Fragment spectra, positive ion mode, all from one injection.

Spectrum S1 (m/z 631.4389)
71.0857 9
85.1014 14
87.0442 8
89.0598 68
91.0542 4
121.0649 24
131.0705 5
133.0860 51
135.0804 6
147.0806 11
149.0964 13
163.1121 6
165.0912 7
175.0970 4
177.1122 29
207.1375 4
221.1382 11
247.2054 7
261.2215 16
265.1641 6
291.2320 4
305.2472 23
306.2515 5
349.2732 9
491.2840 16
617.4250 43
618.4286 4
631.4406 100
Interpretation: Ion C34H63O10+, likely [M+H]+ of C34H62O10; structure open. It comes off at 12.5 min.
Assigned peaks: m/z 631.4406 C34H63O10+ (precursor); m/z 617.4250 C33H61O10+ (loss of CH2); m/z 491.2840 C24H43O10+; m/z 349.2732 C22H37O3+; m/z 305.2472 C20H33O2+; m/z 291.2320 C19H31O2+; m/z 265.1641 C12H25O6+; m/z 261.2215 C18H29O+; m/z 247.2054 C17H27O+; m/z 207.1375 C13H19O2+; m/z 175.0970 C8H15O4+; m/z 165.0912 C10H13O2+; m/z 163.1121 C11H15O+; m/z 149.0964 C10H13O+; m/z 147.0806 C10H11O+; m/z 135.0804 C9H11O+; m/z 131.0705 C6H11O3+; m/z 121.0649 C8H9O+; m/z 91.0542 C7H7+; m/z 87.0442 C4H7O2+; m/z 85.1014 C6H13+; m/z 71.0857 C5H11+
Structure candidates for C34H62O10 [M+H]+, most likely first: 10% CCCCCCCCCCc1ccc(OCCOCCOCCOCCOCCOCCOCCOCCOCCO)cc1 (in silico); 90% something else

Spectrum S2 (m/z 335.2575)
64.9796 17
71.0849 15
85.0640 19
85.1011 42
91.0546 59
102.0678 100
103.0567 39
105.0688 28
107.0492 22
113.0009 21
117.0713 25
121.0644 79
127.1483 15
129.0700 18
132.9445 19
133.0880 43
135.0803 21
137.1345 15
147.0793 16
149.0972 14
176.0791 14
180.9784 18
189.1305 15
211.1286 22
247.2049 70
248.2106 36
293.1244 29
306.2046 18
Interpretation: The ion is C21H35O3+. It comes off at 12.2 min.
Assigned peaks: m/z 247.2049 C17H27O+ (loss of C4H8O2); m/z 149.0972 C10H13O+; m/z 135.0803 C9H11O+; m/z 129.0700 C10H9+; m/z 127.1483 C9H19+; m/z 121.0644 C8H9O+; m/z 107.0492 C7H7O+; m/z 91.0546 C7H7+; m/z 85.1011 C6H13+; m/z 85.0640 C5H9O+; m/z 71.0849 C5H11+

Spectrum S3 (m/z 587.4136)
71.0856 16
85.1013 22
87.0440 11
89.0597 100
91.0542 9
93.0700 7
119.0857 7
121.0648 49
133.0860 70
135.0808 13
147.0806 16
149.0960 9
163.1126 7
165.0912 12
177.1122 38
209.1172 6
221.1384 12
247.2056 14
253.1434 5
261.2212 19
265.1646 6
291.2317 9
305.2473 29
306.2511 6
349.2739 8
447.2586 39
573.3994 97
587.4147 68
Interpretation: Ion C32H59O9+, likely [M+H]+ of C32H58O9; structure open. It comes off at 12.5 min.
Assigned peaks: m/z 587.4147 C32H59O9+ (precursor); m/z 573.3994 C31H57O9+ (loss of CH2); m/z 447.2586 C22H39O9+; m/z 349.2739 C22H37O3+; m/z 305.2473 C20H33O2+; m/z 291.2317 C19H31O2+; m/z 265.1646 C12H25O6+; m/z 261.2212 C18H29O+; m/z 253.1434 C14H21O4+; m/z 247.2056 C17H27O+; m/z 209.1172 C12H17O3+; m/z 165.0912 C10H13O2+; m/z 163.1126 C11H15O+; m/z 149.0960 C10H13O+; m/z 147.0806 C10H11O+; m/z 135.0808 C9H11O+; m/z 121.0648 C8H9O+; m/z 119.0857 C9H11+; m/z 93.0700 C7H9+; m/z 91.0542 C7H7+; m/z 87.0440 C4H7O2+; m/z 85.1013 C6H13+; m/z 71.0856 C5H11+
Structure candidates for C32H58O9 [M+H]+, most likely first: 13% CCCCCCCCCCc1ccc(OCCOCCOCCOCCOCCOCCOCCOCCO)cc1 (in silico); 87% something else

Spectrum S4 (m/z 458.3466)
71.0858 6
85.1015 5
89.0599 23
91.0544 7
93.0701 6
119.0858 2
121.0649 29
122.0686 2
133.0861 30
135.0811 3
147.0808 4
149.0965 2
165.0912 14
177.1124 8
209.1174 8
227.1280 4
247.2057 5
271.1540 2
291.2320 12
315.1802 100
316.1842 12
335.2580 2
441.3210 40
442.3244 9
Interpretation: Ion C25H48NO6+, likely [M+NH4]+ of C25H44O6; structure open. Likely class: Benzene and substituted derivatives. It comes off at 12.5 min.
Assigned peaks: m/z 441.3210 C25H45O6+ (loss of NH3); m/z 315.1802 C16H27O6+; m/z 247.2057 C17H27O+; m/z 209.1174 C12H17O3+; m/z 165.0912 C10H13O2+; m/z 121.0649 C8H9O+; m/z 93.0701 C7H9+; m/z 91.0544 C7H7+; m/z 85.1015 C6H13+; m/z 71.0858 C5H11+
Structure candidates for C25H44O6 [M+NH4]+, most likely first: 50% CCCCCCC(C)(C)c1ccc(OCCOCCOCCOCCOCCO)cc1; 6% CCCCCCCCCc1ccc(OCCOCCOCCOCCOCCO)cc1; 4% CCC(C)CCC(CC)c1ccc(OCCOCCOCCOCCOCCO)cc1; 4% CCCCCC(C)(CC)c1ccc(OCCOCCOCCOCCOCCO)cc1; 36% something else

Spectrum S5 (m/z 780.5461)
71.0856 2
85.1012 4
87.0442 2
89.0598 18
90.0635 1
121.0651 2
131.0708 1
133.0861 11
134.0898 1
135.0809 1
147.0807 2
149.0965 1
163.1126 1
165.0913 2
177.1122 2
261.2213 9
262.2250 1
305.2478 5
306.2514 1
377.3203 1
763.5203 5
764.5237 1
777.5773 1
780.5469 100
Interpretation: Ion C40H78NO13+, likely [M+NH4]+ of C40H74O13; structure open. It comes off at 12.5 min.
Assigned peaks: m/z 780.5469 C40H78NO13+ (precursor); m/z 763.5203 C40H75O13+ (loss of NH3); m/z 377.3203 C28H41+; m/z 305.2478 C20H33O2+; m/z 261.2213 C18H29O+; m/z 177.1122 C8H17O4+; m/z 165.0913 C10H13O2+; m/z 147.0807 C10H11O+; m/z 133.0861 C6H13O3+; m/z 131.0708 C6H11O3+; m/z 121.0651 C8H9O+; m/z 89.0598 C4H9O2+; m/z 87.0442 C4H7O2+; m/z 85.1012 C6H13+; m/z 71.0856 C5H11+
Structure candidates for C40H74O13 [M+NH4]+, most likely first: 13% CCCCCCCCCCc1ccc(OCCOCCOCCOCCOCCOCCOCCOCCOCCOCCOCCOCCO)cc1 (in silico); 87% something else

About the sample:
Source: Penicillium chrysogenum
MS platform: impact II
Preparation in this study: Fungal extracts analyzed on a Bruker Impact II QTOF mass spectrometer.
Study design: A set of extracts from Amazonian fungal strains (endophytes, soil and sediment fungi) analyzed by LC-MS on an Impact II instrument. Runs are different species, with no treatment groups.
Material: fungal extract
Title: Set of Amazonian fungal strains part 3
Accession: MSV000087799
